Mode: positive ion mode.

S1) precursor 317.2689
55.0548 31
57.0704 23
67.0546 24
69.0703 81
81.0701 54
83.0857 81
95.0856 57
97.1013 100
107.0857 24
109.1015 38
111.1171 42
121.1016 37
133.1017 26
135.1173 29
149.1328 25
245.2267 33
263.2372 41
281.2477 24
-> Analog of 8-hydroxy-8-(3-octyloxiran-2-yl)octanoic acid (CCCCCCCCC1OC1C(O)CCCCCCC(=O)O); mass difference +2.0157, +H2. 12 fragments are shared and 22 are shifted. Ion C18H37O4+, neutral C18H36O4. The scaffold is a hypothesis. It comes off at 4.5 min.
Peak assignments: m/z 81.0701 C6H9+ | m/z 83.0857 C6H11+ | m/z 95.0856 C7H11+ | m/z 97.1013 C7H13+ | m/z 107.0857 C8H11+ | m/z 109.1015 C8H13+ | m/z 111.1171 C8H15+ | m/z 121.1016 C9H13+ (loss of C9H24O4) | m/z 133.1017 C10H13+ (loss of C8H24O4) | m/z 135.1173 C10H15+ (loss of C8H22O4) | m/z 149.1328 C11H17+ (loss of C7H20O4) | m/z 245.2267 C18H29+ (loss of H8O4) | m/z 263.2372 C18H31O+ (loss of 3 H2O) | m/z 281.2477 C18H33O2+ (loss of 2 H2O)

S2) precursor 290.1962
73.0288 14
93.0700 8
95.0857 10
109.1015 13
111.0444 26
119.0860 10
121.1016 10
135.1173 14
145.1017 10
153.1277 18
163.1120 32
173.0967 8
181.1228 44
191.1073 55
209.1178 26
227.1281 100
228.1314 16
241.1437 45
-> Level 3: related to the [M+NH4]+ ion of 4-Oxododecanedioic acid, O=C(O)CCCCCCCC(=O)CCC(=O)O, with +C2H4 (+28.0313 Da). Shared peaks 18, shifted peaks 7. Likely C14H24O5, observed as [M+NH4]+. Treat the relationship as a lead only. It comes off at 4.5 min.
Peak assignments: m/z 93.0700 C7H9+ (loss of C7H19NO5) | m/z 95.0857 C7H11+ (loss of C7H17NO5) | m/z 109.1015 C8H13+ (loss of C6H15NO5) | m/z 111.0444 C6H7O2+ (loss of C8H21NO3) | m/z 119.0860 C9H11+ (loss of C5H17NO5) | m/z 121.1016 C9H13+ (loss of C5H15NO5) | m/z 135.1173 C10H15+ (loss of C4H13NO5) | m/z 145.1017 C11H13+ (loss of C3H15NO5) | m/z 153.1277 C10H17O+ (loss of C4H11NO4) | m/z 163.1120 C11H15O+ (loss of C3H13NO4) | m/z 173.0967 C12H13O+ (loss of C2H15NO4) | m/z 181.1228 C11H17O2+ (loss of C3H11NO3) | m/z 191.1073 C12H15O2+ (loss of C2H13NO3) | m/z 209.1178 C12H17O3+ (loss of C2H11NO2) | m/z 227.1281 C12H19O4+ (loss of C2H9NO)

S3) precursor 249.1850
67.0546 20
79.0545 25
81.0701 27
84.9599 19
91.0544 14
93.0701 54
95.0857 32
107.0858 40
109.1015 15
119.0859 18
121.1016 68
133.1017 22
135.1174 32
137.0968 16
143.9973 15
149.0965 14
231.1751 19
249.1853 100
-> The ion is C16H25O2+. It comes off at 4.5 min.
Peak assignments: m/z 67.0546 C5H7+ (loss of C11H18O2) | m/z 79.0545 C6H7+ (loss of C10H18O2) | m/z 81.0701 C6H9+ (loss of C10H16O2) | m/z 91.0544 C7H7+ (loss of C9H18O2) | m/z 93.0701 C7H9+ (loss of C9H16O2) | m/z 95.0857 C7H11+ (loss of C9H14O2) | m/z 107.0858 C8H11+ (loss of C8H14O2) | m/z 109.1015 C8H13+ (loss of C8H12O2) | m/z 119.0859 C9H11+ (loss of C7H14O2) | m/z 121.1016 C9H13+ (loss of C7H12O2) | m/z 133.1017 C10H13+ (loss of C6H12O2) | m/z 135.1174 C10H15+ (loss of C6H10O2) | m/z 137.0968 C9H13O+ (loss of C7H12O) | m/z 149.0965 C10H13O+ (loss of C6H12O) | m/z 231.1751 C16H23O+ (loss of H2O) | m/z 249.1853 precursor

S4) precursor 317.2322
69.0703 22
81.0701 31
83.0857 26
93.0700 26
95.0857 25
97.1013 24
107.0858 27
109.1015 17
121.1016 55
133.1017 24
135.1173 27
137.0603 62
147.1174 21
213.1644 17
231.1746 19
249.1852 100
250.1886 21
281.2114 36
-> C17H33O5+; most likely C17H32O5 as [M+H]+. No structure assigned. It comes off at 4.5 min.
Peak assignments: m/z 69.0703 C5H9+ | m/z 81.0701 C6H9+ | m/z 83.0857 C6H11+ | m/z 93.0700 C7H9+ | m/z 95.0857 C7H11+ | m/z 97.1013 C7H13+ | m/z 107.0858 C8H11+ | m/z 109.1015 C8H13+ | m/z 121.1016 C9H13+ (loss of C8H20O5) | m/z 133.1017 C10H13+ (loss of C7H20O5) | m/z 135.1173 C10H15+ (loss of C7H18O5) | m/z 137.0603 C8H9O2+ (loss of C9H24O3) | m/z 147.1174 C11H15+ (loss of C6H18O5) | m/z 213.1644 C16H21+ (loss of CH12O5) | m/z 231.1746 C16H23O+ (loss of CH10O4) | m/z 249.1852 C16H25O2+ (loss of CH8O3) | m/z 281.2114 C17H29O3+ (loss of 2 H2O)

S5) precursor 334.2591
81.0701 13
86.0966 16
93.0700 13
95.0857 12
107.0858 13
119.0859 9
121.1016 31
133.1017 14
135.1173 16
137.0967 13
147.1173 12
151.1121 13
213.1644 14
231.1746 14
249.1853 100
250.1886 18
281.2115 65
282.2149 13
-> C17H36NO5+; most likely C17H32O5 as [M+NH4]+. No structure assigned. Likely class: Fatty Acyls. It comes off at 4.5 min.
Peak assignments: m/z 81.0701 C6H9+ | m/z 93.0700 C7H9+ | m/z 95.0857 C7H11+ | m/z 107.0858 C8H11+ | m/z 119.0859 C9H11+ | m/z 121.1016 C9H13+ | m/z 133.1017 C10H13+ | m/z 135.1173 C10H15+ (loss of C7H21NO5) | m/z 137.0967 C9H13O+ (loss of C8H23NO4) | m/z 147.1173 C11H15+ (loss of C6H21NO5) | m/z 151.1121 C10H15O+ (loss of C7H21NO4) | m/z 231.1746 C16H23O+ (loss of CH13NO4) | m/z 249.1853 C16H25O2+ (loss of CH11NO3) | m/z 281.2115 C17H29O3+ (loss of 2 H2O + NH3)

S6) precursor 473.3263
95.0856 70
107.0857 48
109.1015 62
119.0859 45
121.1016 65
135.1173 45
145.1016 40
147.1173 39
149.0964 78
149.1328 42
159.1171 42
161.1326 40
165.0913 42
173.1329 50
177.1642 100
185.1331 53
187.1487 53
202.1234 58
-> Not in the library, but it fragments like Platanic acid (CC(=O)C1CCC2(C(=O)O)CCC3(C)C(CCC4C5(C)CCC(O)C(C)(C)C5CCC43C)C12) offset by +13.9793 = +O -H2. (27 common, 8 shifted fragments) That gives C29H44O5 ([M+H]+). Treat the relationship as a lead only. It comes off at 4.5 min.
Peak assignments: m/z 95.0856 C7H11+ | m/z 107.0857 C8H11+ | m/z 109.1015 C8H13+ | m/z 119.0859 C9H11+ | m/z 121.1016 C9H13+ | m/z 135.1173 C10H15+ | m/z 145.1016 C11H13+ | m/z 147.1173 C11H15+ | m/z 149.0964 C10H13O+ | m/z 149.1328 C11H17+ | m/z 159.1171 C12H15+ | m/z 161.1326 C12H17+ | m/z 173.1329 C13H17+ | m/z 177.1642 C13H21+ | m/z 185.1331 C14H17+ | m/z 187.1487 C14H19+

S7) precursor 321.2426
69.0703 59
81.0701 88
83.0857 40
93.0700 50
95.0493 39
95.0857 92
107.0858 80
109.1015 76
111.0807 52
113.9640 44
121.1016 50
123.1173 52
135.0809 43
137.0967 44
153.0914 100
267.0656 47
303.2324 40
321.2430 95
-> The ion is C20H33O3+. It comes off at 4.5 min.
Peak assignments: m/z 69.0703 C5H9+ | m/z 81.0701 C6H9+ | m/z 83.0857 C6H11+ | m/z 93.0700 C7H9+ | m/z 95.0493 C6H7O+ | m/z 95.0857 C7H11+ | m/z 107.0858 C8H11+ | m/z 109.1015 C8H13+ | m/z 111.0807 C7H11O+ | m/z 121.1016 C9H13+ | m/z 123.1173 C9H15+ (loss of C11H18O3) | m/z 135.0809 C9H11O+ (loss of C11H22O2) | m/z 137.0967 C9H13O+ (loss of C11H20O2) | m/z 153.0914 C9H13O2+ (loss of C11H20O) | m/z 303.2324 C20H31O2+ (loss of H2O) | m/z 321.2430 precursor

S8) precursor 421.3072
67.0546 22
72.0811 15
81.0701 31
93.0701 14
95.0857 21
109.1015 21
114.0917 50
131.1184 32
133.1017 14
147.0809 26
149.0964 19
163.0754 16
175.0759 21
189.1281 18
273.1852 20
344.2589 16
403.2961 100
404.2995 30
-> C24H41N2O4+; most likely C24H40N2O4 as [M+H]+. No structure assigned. It comes off at 4.5 min.
Peak assignments: m/z 67.0546 C5H7+ | m/z 72.0811 C4H10N+ | m/z 81.0701 C6H9+ | m/z 93.0701 C7H9+ | m/z 95.0857 C7H11+ | m/z 109.1015 C8H13+ | m/z 114.0917 C6H12NO+ | m/z 131.1184 C6H15N2O+ | m/z 133.1017 C10H13+ | m/z 147.0809 C10H11O+ | m/z 149.0964 C10H13O+ | m/z 163.0754 C10H11O2+ | m/z 175.0759 C11H11O2+ | m/z 189.1281 C13H17O+ | m/z 273.1852 C18H25O2+ (loss of C6H16N2O2) | m/z 344.2589 C22H34NO2+ (loss of C2H7NO2) | m/z 403.2961 C24H39N2O3+ (loss of H2O)

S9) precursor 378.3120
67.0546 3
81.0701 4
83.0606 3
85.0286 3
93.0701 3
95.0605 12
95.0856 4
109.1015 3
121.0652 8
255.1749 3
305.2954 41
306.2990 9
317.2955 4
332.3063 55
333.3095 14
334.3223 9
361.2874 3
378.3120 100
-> C22H40N3O2+; most likely C22H39N3O2 as [M+H]+. No structure assigned. It comes off at 4.6 min.
Peak assignments: m/z 67.0546 C5H7+ | m/z 81.0701 C6H9+ | m/z 83.0606 C4H7N2+ | m/z 85.0286 C4H5O2+ | m/z 93.0701 C7H9+ | m/z 95.0605 C5H7N2+ | m/z 95.0856 C7H11+ | m/z 109.1015 C8H13+ | m/z 121.0652 C8H9O+ | m/z 305.2954 C20H37N2+ (loss of C2H3NO2) | m/z 317.2955 C21H37N2+ (loss of CH3NO2) | m/z 332.3063 C21H38N3+ (loss of CH2O2) | m/z 334.3223 C21H40N3+ (loss of CO2) | m/z 378.3120 precursor

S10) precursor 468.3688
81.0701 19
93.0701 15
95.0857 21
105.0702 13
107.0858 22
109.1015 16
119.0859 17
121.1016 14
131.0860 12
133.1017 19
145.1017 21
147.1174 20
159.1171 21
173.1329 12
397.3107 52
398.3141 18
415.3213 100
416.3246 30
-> The ion is C27H50NO5+. Likely class: Steroids and steroid derivatives. It comes off at 4.6 min.
Peak assignments: m/z 81.0701 C6H9+ | m/z 93.0701 C7H9+ | m/z 95.0857 C7H11+ | m/z 105.0702 C8H9+ | m/z 107.0858 C8H11+ | m/z 109.1015 C8H13+ | m/z 119.0859 C9H11+ | m/z 121.1016 C9H13+ | m/z 131.0860 C10H11+ | m/z 133.1017 C10H13+ | m/z 145.1017 C11H13+ | m/z 147.1174 C11H15+ | m/z 159.1171 C12H15+ | m/z 173.1329 C13H17+ | m/z 397.3107 C27H41O2+ (loss of H9NO3) | m/z 415.3213 C27H43O3+ (loss of 2 H2O + NH3)

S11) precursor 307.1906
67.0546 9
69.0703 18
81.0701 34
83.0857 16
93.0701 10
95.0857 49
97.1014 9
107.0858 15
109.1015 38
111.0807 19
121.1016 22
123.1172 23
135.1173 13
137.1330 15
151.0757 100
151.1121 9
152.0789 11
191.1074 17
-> The ion is C18H27O4+. It comes off at 4.6 min.
Peak assignments: m/z 67.0546 C5H7+ | m/z 69.0703 C5H9+ | m/z 81.0701 C6H9+ | m/z 83.0857 C6H11+ | m/z 93.0701 C7H9+ | m/z 95.0857 C7H11+ | m/z 97.1014 C7H13+ | m/z 107.0858 C8H11+ | m/z 109.1015 C8H13+ (loss of C10H14O4) | m/z 111.0807 C7H11O+ (loss of C11H16O3) | m/z 121.1016 C9H13+ (loss of C9H14O4) | m/z 123.1172 C9H15+ (loss of C9H12O4) | m/z 135.1173 C10H15+ (loss of C8H12O4) | m/z 137.1330 C10H17+ (loss of C8H10O4) | m/z 151.0757 C9H11O2+ (loss of C9H16O2) | m/z 151.1121 C10H15O+ (loss of C8H12O3) | m/z 191.1074 C12H15O2+ (loss of C6H12O2)

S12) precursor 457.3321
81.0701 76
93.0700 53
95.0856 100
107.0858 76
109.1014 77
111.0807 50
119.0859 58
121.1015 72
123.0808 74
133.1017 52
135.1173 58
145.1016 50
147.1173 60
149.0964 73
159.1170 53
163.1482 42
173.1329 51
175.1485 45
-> Level 4: C29H45O4+. It comes off at 4.6 min.
Peak assignments: m/z 81.0701 C6H9+ | m/z 93.0700 C7H9+ | m/z 95.0856 C7H11+ | m/z 107.0858 C8H11+ | m/z 109.1014 C8H13+ | m/z 111.0807 C7H11O+ | m/z 119.0859 C9H11+ | m/z 121.1015 C9H13+ | m/z 123.0808 C8H11O+ | m/z 133.1017 C10H13+ | m/z 135.1173 C10H15+ | m/z 145.1016 C11H13+ | m/z 147.1173 C11H15+ | m/z 149.0964 C10H13O+ | m/z 159.1170 C12H15+ | m/z 163.1482 C12H19+ | m/z 173.1329 C13H17+ | m/z 175.1485 C13H19+

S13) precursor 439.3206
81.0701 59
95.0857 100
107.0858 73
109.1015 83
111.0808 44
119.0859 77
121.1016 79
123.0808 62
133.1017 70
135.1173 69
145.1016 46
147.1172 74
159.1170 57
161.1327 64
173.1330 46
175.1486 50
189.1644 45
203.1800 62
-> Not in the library, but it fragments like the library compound (CC(=CCCC(C)C1CCC2(C)C3=CCC4C(C)(C)C(=O)CCC4(C)C3CCC12C)C(=O)O) offset by -16.0313 = -CH4. (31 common, 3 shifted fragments) Ion C29H43O3+, neutral C29H42O3. The scaffold is a hypothesis. It comes off at 4.6 min.
Peak assignments: m/z 81.0701 C6H9+ | m/z 95.0857 C7H11+ | m/z 107.0858 C8H11+ | m/z 109.1015 C8H13+ | m/z 111.0808 C7H11O+ | m/z 119.0859 C9H11+ | m/z 121.1016 C9H13+ | m/z 123.0808 C8H11O+ | m/z 133.1017 C10H13+ | m/z 135.1173 C10H15+ | m/z 145.1016 C11H13+ | m/z 147.1172 C11H15+ | m/z 159.1170 C12H15+ | m/z 161.1327 C12H17+ | m/z 173.1330 C13H17+ | m/z 175.1486 C13H19+ | m/z 189.1644 C14H21+ | m/z 203.1800 C15H23+

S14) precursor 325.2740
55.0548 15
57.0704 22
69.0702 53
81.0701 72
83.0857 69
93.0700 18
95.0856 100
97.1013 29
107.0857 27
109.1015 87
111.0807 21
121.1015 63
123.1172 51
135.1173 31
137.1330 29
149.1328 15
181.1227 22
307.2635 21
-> The ion is C20H37O3+. It comes off at 4.6 min.
Peak assignments: m/z 55.0548 C4H7+ | m/z 57.0704 C4H9+ | m/z 69.0702 C5H9+ | m/z 81.0701 C6H9+ | m/z 83.0857 C6H11+ | m/z 93.0700 C7H9+ | m/z 95.0856 C7H11+ | m/z 97.1013 C7H13+ | m/z 107.0857 C8H11+ | m/z 109.1015 C8H13+ | m/z 111.0807 C7H11O+ | m/z 121.1015 C9H13+ | m/z 123.1172 C9H15+ | m/z 135.1173 C10H15+ (loss of C10H22O3) | m/z 137.1330 C10H17+ (loss of C10H20O3) | m/z 149.1328 C11H17+ (loss of C9H20O3) | m/z 181.1227 C11H17O2+ (loss of C9H20O) | m/z 307.2635 C20H35O2+ (loss of H2O)

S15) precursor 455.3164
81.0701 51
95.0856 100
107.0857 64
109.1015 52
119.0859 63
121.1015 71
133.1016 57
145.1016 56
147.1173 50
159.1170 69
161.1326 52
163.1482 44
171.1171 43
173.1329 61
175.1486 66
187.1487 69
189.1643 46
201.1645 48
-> The ion is C29H43O4+. It comes off at 4.6 min.
Peak assignments: m/z 81.0701 C6H9+ | m/z 95.0856 C7H11+ | m/z 107.0857 C8H11+ | m/z 109.1015 C8H13+ | m/z 119.0859 C9H11+ | m/z 121.1015 C9H13+ | m/z 133.1016 C10H13+ | m/z 145.1016 C11H13+ | m/z 147.1173 C11H15+ | m/z 159.1170 C12H15+ | m/z 161.1326 C12H17+ | m/z 163.1482 C12H19+ | m/z 171.1171 C13H15+ | m/z 173.1329 C13H17+ | m/z 175.1486 C13H19+ | m/z 187.1487 C14H19+ | m/z 189.1643 C14H21+ | m/z 201.1645 C15H21+

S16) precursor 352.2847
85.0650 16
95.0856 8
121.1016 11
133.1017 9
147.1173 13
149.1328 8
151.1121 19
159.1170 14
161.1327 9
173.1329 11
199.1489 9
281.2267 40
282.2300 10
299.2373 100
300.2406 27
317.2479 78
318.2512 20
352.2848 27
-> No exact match. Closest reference: ChenoDeoxyCholic acid, CC(CCC(=O)O)C1CCC2C3C(O)CC4CC(O)CCC4(C)C3CCC12C ([M+NH4]+ 410.3265), shifted by -58.0419 (-C3H6O). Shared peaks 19, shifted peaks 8. So [M+NH4]+ of C21H34O3. The link is tentative. It comes off at 4.6 min.
Peak assignments: m/z 95.0856 C7H11+ | m/z 121.1016 C9H13+ | m/z 133.1017 C10H13+ | m/z 147.1173 C11H15+ | m/z 149.1328 C11H17+ | m/z 159.1170 C12H15+ (loss of C9H23NO3) | m/z 161.1327 C12H17+ (loss of C9H21NO3) | m/z 281.2267 C21H29+ (loss of H9NO3) | m/z 299.2373 C21H31O+ (loss of 2 H2O + NH3) | m/z 317.2479 C21H33O2+ (loss of H2O + NH3) | m/z 352.2848 precursor

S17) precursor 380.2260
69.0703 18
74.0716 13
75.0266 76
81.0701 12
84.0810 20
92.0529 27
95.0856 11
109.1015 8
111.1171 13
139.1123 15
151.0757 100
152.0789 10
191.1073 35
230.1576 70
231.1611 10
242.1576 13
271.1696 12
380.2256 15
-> C21H34NO3S+; most likely C21H33NO3S as [M+H]+. No structure assigned. It comes off at 4.7 min.
Peak assignments: m/z 69.0703 C5H9+ | m/z 75.0266 C3H7S+ | m/z 81.0701 C6H9+ | m/z 84.0810 C5H10N+ | m/z 92.0529 C3H10NS+ | m/z 95.0856 C7H11+ | m/z 109.1015 C8H13+ | m/z 111.1171 C8H15+ | m/z 139.1123 C9H15O+ | m/z 151.0757 C9H11O2+ | m/z 191.1073 C12H15O2+ (loss of C9H19NOS) | m/z 230.1576 C12H24NOS+ (loss of C9H10O2) | m/z 242.1576 C13H24NOS+ (loss of C8H10O2) | m/z 271.1696 C18H23O2+ (loss of C3H11NOS) | m/z 380.2256 precursor
Structure candidates for C21H33NO3S [M+H]+, most likely first: CSCCNC(=O)C(C)CCCC1(C)CCc2cc(O)c(C)c(C)c2O1 (in silico) (21%) | other (79%)

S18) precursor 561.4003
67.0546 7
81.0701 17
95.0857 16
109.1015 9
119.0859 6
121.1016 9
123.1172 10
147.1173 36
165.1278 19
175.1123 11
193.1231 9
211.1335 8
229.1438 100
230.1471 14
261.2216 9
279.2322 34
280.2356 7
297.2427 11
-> The ion is C30H57O9+. It comes off at 4.7 min.
Peak assignments: m/z 67.0546 C5H7+ | m/z 81.0701 C6H9+ | m/z 95.0857 C7H11+ | m/z 109.1015 C8H13+ | m/z 119.0859 C9H11+ | m/z 121.1016 C9H13+ | m/z 123.1172 C9H15+ | m/z 147.1173 C11H15+ | m/z 165.1278 C11H17O+ | m/z 175.1123 C12H15O+ | m/z 193.1231 C12H17O2+ | m/z 211.1335 C12H19O3+ | m/z 229.1438 C12H21O4+ | m/z 261.2216 C18H29O+ | m/z 279.2322 C18H31O2+ | m/z 297.2427 C18H33O3+

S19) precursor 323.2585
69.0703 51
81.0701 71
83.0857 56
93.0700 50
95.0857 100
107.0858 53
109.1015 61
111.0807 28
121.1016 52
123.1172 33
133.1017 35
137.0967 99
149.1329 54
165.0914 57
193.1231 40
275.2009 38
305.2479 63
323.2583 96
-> The ion is C20H35O3+. It comes off at 4.7 min.
Peak assignments: m/z 69.0703 C5H9+ | m/z 81.0701 C6H9+ | m/z 83.0857 C6H11+ | m/z 93.0700 C7H9+ | m/z 95.0857 C7H11+ | m/z 107.0858 C8H11+ | m/z 109.1015 C8H13+ | m/z 111.0807 C7H11O+ | m/z 121.1016 C9H13+ | m/z 123.1172 C9H15+ | m/z 133.1017 C10H13+ (loss of C10H22O3) | m/z 137.0967 C9H13O+ (loss of C11H22O2) | m/z 149.1329 C11H17+ (loss of C9H18O3) | m/z 165.0914 C10H13O2+ (loss of C10H22O) | m/z 193.1231 C12H17O2+ (loss of C8H18O) | m/z 275.2009 C18H27O2+ (loss of C2H8O) | m/z 305.2479 C20H33O2+ (loss of H2O) | m/z 323.2583 precursor

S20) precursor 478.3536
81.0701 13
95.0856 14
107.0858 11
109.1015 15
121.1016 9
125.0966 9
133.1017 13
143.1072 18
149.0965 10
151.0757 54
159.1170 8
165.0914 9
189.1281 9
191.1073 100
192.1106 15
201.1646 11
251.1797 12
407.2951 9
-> C28H48NO5+; most likely C28H44O5 as [M+NH4]+. No structure assigned. Likely class: Prenol lipids. It comes off at 4.8 min.
Peak assignments: m/z 81.0701 C6H9+ | m/z 95.0856 C7H11+ | m/z 107.0858 C8H11+ | m/z 109.1015 C8H13+ | m/z 121.1016 C9H13+ | m/z 125.0966 C8H13O+ | m/z 133.1017 C10H13+ | m/z 143.1072 C8H15O2+ | m/z 149.0965 C10H13O+ | m/z 151.0757 C9H11O2+ | m/z 159.1170 C12H15+ | m/z 165.0914 C10H13O2+ | m/z 189.1281 C13H17O+ | m/z 191.1073 C12H15O2+ | m/z 201.1646 C15H21+ | m/z 251.1797 C19H23+ | m/z 407.2951 C28H39O2+ (loss of H9NO3)

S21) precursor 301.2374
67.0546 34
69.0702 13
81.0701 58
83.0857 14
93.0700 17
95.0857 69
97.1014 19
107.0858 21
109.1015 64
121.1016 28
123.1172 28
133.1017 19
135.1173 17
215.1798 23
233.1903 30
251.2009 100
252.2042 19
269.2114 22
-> C17H33O4+; most likely C17H32O4 as [M+H]+. No structure assigned. Likely class: Fatty Acyls. It comes off at 4.8 min.
Peak assignments: m/z 67.0546 C5H7+ | m/z 69.0702 C5H9+ | m/z 81.0701 C6H9+ | m/z 83.0857 C6H11+ | m/z 93.0700 C7H9+ | m/z 95.0857 C7H11+ | m/z 97.1014 C7H13+ | m/z 107.0858 C8H11+ (loss of C9H22O4) | m/z 109.1015 C8H13+ (loss of C9H20O4) | m/z 121.1016 C9H13+ (loss of C8H20O4) | m/z 123.1172 C9H15+ (loss of C8H18O4) | m/z 133.1017 C10H13+ (loss of C7H20O4) | m/z 135.1173 C10H15+ (loss of C7H18O4) | m/z 215.1798 C16H23+ (loss of CH10O4) | m/z 233.1903 C16H25O+ (loss of CH8O3) | m/z 251.2009 C16H27O2+ (loss of CH6O2) | m/z 269.2114 C16H29O3+ (loss of CH4O)
Structure candidates for C17H32O4 [M+H]+, most likely first: methyl 16-hydroxy-9-oxohexadecanoate, COC(=O)CCCCCCCC(=O)CCCCCCCO (49%) | methyl 16-hydroxy-8-oxohexadecanoate, COC(=O)CCCCCCC(=O)CCCCCCCCO (5%) | other (46%)

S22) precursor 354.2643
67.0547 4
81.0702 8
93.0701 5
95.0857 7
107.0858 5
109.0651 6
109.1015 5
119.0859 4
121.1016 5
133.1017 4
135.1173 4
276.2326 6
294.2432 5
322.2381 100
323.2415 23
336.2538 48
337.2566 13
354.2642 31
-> The ion is C20H36NO4+. It comes off at 4.8 min.
Peak assignments: m/z 81.0702 C6H9+ | m/z 93.0701 C7H9+ | m/z 95.0857 C7H11+ | m/z 107.0858 C8H11+ | m/z 109.0651 C7H9O+ | m/z 109.1015 C8H13+ | m/z 119.0859 C9H11+ | m/z 121.1016 C9H13+ | m/z 135.1173 C10H15+ | m/z 276.2326 C18H30NO+ (loss of C2H6O3) | m/z 294.2432 C18H32NO2+ (loss of C2H4O2) | m/z 322.2381 C19H32NO3+ (loss of CH4O) | m/z 336.2538 C20H34NO3+ (loss of H2O) | m/z 354.2642 precursor

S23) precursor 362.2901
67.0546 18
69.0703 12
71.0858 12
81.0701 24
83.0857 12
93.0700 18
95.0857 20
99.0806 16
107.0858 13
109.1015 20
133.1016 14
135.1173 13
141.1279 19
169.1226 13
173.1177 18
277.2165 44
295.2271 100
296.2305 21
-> C19H40NO5+; most likely C19H36O5 as [M+NH4]+. No structure assigned. Likely class: Fatty Acyls. It comes off at 4.9 min.
Peak assignments: m/z 67.0546 C5H7+ | m/z 69.0703 C5H9+ | m/z 71.0858 C5H11+ | m/z 81.0701 C6H9+ | m/z 83.0857 C6H11+ | m/z 93.0700 C7H9+ | m/z 95.0857 C7H11+ | m/z 99.0806 C6H11O+ | m/z 107.0858 C8H11+ | m/z 109.1015 C8H13+ | m/z 133.1016 C10H13+ | m/z 135.1173 C10H15+ | m/z 141.1279 C9H17O+ | m/z 169.1226 C10H17O2+ (loss of C9H23NO3) | m/z 173.1177 C9H17O3+ (loss of C10H23NO2) | m/z 277.2165 C18H29O2+ (loss of CH11NO3) | m/z 295.2271 C18H31O3+ (loss of CH9NO2)

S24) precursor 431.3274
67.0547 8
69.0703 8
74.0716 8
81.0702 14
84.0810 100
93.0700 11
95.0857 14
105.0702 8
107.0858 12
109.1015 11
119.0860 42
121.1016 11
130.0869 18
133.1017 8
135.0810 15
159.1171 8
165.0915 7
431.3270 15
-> C26H43N2O3+; most likely C26H42N2O3 as [M+H]+. No structure assigned. It comes off at 4.9 min.
Peak assignments: m/z 67.0547 C5H7+ | m/z 69.0703 C5H9+ | m/z 81.0702 C6H9+ | m/z 84.0810 C5H10N+ | m/z 93.0700 C7H9+ | m/z 95.0857 C7H11+ | m/z 105.0702 C8H9+ | m/z 107.0858 C8H11+ | m/z 109.1015 C8H13+ | m/z 119.0860 C9H11+ | m/z 121.1016 C9H13+ | m/z 130.0869 C6H12NO2+ | m/z 133.1017 C10H13+ | m/z 135.0810 C9H11O+ | m/z 159.1171 C12H15+ | m/z 165.0915 C10H13O2+ | m/z 431.3270 precursor

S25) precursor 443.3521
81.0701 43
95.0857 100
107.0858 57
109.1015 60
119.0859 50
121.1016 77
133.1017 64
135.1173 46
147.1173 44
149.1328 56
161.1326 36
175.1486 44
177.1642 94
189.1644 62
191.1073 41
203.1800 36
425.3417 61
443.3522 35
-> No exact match. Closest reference: 22-Hydoxy-2-hopen-1-one, CC(C)(O)C1CCC2(C)C1CCC1(C)C2CCC2C3(C)C(=O)C=CC(C)(C)C3CCC21C ([M+H]+ 441.3727), shifted by +1.9793 (+O -CH2). 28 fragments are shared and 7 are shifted. Likely C29H46O3, observed as [M+H]+. Treat the relationship as a lead only. It comes off at 4.9 min.
Peak assignments: m/z 81.0701 C6H9+ | m/z 95.0857 C7H11+ | m/z 107.0858 C8H11+ | m/z 109.1015 C8H13+ | m/z 119.0859 C9H11+ | m/z 121.1016 C9H13+ | m/z 133.1017 C10H13+ | m/z 135.1173 C10H15+ | m/z 147.1173 C11H15+ | m/z 149.1328 C11H17+ | m/z 161.1326 C12H17+ | m/z 175.1486 C13H19+ | m/z 177.1642 C13H21+ | m/z 189.1644 C14H21+ | m/z 203.1800 C15H23+ | m/z 425.3417 C29H45O2+ (loss of H2O) | m/z 443.3522 precursor

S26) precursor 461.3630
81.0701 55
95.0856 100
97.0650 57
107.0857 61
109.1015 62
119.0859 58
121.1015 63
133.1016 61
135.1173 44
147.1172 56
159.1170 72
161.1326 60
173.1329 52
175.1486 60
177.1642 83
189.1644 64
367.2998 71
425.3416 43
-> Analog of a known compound (CC(C(O)C=CC(C)(C)O)C1CCC2(C)C3C(=O)C=C4C(CCC(O)C4(C)C)C3(C)CCC12C); mass difference -12.0000, -C. 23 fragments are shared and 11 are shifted. So [M+H]+ of C29H48O4. Treat the relationship as a lead only. It comes off at 4.9 min.
Peak assignments: m/z 81.0701 C6H9+ | m/z 95.0856 C7H11+ | m/z 97.0650 C6H9O+ | m/z 107.0857 C8H11+ | m/z 109.1015 C8H13+ | m/z 119.0859 C9H11+ | m/z 121.1015 C9H13+ | m/z 133.1016 C10H13+ | m/z 135.1173 C10H15+ | m/z 147.1172 C11H15+ | m/z 159.1170 C12H15+ | m/z 161.1326 C12H17+ | m/z 173.1329 C13H17+ | m/z 175.1486 C13H19+ | m/z 177.1642 C13H21+ | m/z 189.1644 C14H21+

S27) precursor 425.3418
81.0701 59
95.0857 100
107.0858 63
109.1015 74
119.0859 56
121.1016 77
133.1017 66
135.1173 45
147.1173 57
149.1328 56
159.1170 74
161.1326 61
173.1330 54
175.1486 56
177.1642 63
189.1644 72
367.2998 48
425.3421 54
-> The ion is C29H45O2+. It comes off at 4.9 min.
Peak assignments: m/z 81.0701 C6H9+ | m/z 95.0857 C7H11+ | m/z 107.0858 C8H11+ | m/z 109.1015 C8H13+ | m/z 119.0859 C9H11+ | m/z 121.1016 C9H13+ | m/z 133.1017 C10H13+ | m/z 135.1173 C10H15+ | m/z 147.1173 C11H15+ | m/z 149.1328 C11H17+ | m/z 159.1170 C12H15+ | m/z 161.1326 C12H17+ | m/z 173.1330 C13H17+ | m/z 175.1486 C13H19+ | m/z 177.1642 C13H21+ | m/z 189.1644 C14H21+ | m/z 367.2998 C26H39O+ (loss of C3H6O) | m/z 425.3421 precursor

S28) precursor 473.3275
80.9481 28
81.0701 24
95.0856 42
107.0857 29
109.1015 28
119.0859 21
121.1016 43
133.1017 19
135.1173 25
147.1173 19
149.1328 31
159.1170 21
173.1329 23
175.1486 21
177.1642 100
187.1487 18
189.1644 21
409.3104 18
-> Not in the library, but it fragments like Enoxolone (CC1(C(=O)O)CCC2(C)CCC3(C)C(=C2C1)CC(=O)C1C2(C)CCC(O)C(C)(C)C2CCC13C) offset by +1.9793 = +O -CH2. 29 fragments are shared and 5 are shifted. Likely C29H44O5, observed as [M+H]+. The formula is firmer than the structure. It comes off at 4.9 min.
Peak assignments: m/z 81.0701 C6H9+ | m/z 95.0856 C7H11+ | m/z 107.0857 C8H11+ | m/z 109.1015 C8H13+ | m/z 119.0859 C9H11+ | m/z 121.1016 C9H13+ | m/z 133.1017 C10H13+ | m/z 135.1173 C10H15+ | m/z 147.1173 C11H15+ | m/z 149.1328 C11H17+ | m/z 159.1170 C12H15+ | m/z 173.1329 C13H17+ | m/z 175.1486 C13H19+ | m/z 177.1642 C13H21+ | m/z 187.1487 C14H19+ | m/z 189.1644 C14H21+ | m/z 409.3104 C28H41O2+ (loss of CH2O2 + H2O)

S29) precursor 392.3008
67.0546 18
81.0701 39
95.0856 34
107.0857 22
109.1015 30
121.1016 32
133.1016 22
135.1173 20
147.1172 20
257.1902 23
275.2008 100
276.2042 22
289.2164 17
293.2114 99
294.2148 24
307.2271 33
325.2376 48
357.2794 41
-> C20H42NO6+; most likely C20H38O6 as [M+NH4]+. No structure assigned. It comes off at 4.9 min.
Peak assignments: m/z 67.0546 C5H7+ | m/z 81.0701 C6H9+ | m/z 95.0856 C7H11+ | m/z 107.0857 C8H11+ | m/z 109.1015 C8H13+ | m/z 121.1016 C9H13+ | m/z 133.1016 C10H13+ | m/z 135.1173 C10H15+ | m/z 147.1172 C11H15+ | m/z 275.2008 C18H27O2+ (loss of C2H15NO4) | m/z 289.2164 C19H29O2+ (loss of CH13NO4) | m/z 293.2114 C18H29O3+ (loss of C2H13NO3) | m/z 307.2271 C19H31O3+ (loss of CH11NO3) | m/z 325.2376 C19H33O4+ (loss of CH9NO2)
Structure candidates for C20H38O6 [M+NH4]+, most likely first: Dimethyl (+/-)-phloionate, COC(=O)CCCCCCCC(O)C(O)CCCCCCCC(=O)OC (20%) | other (80%)

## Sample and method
Organism or sample type: Mus musculus
Acquired on: Q-Exactive
Preparation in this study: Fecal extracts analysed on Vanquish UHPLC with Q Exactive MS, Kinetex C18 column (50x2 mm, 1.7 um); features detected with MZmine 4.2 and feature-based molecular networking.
Material: feces
Genotype: Apoe knockout
Data set: ApoEKO IHC mousegut
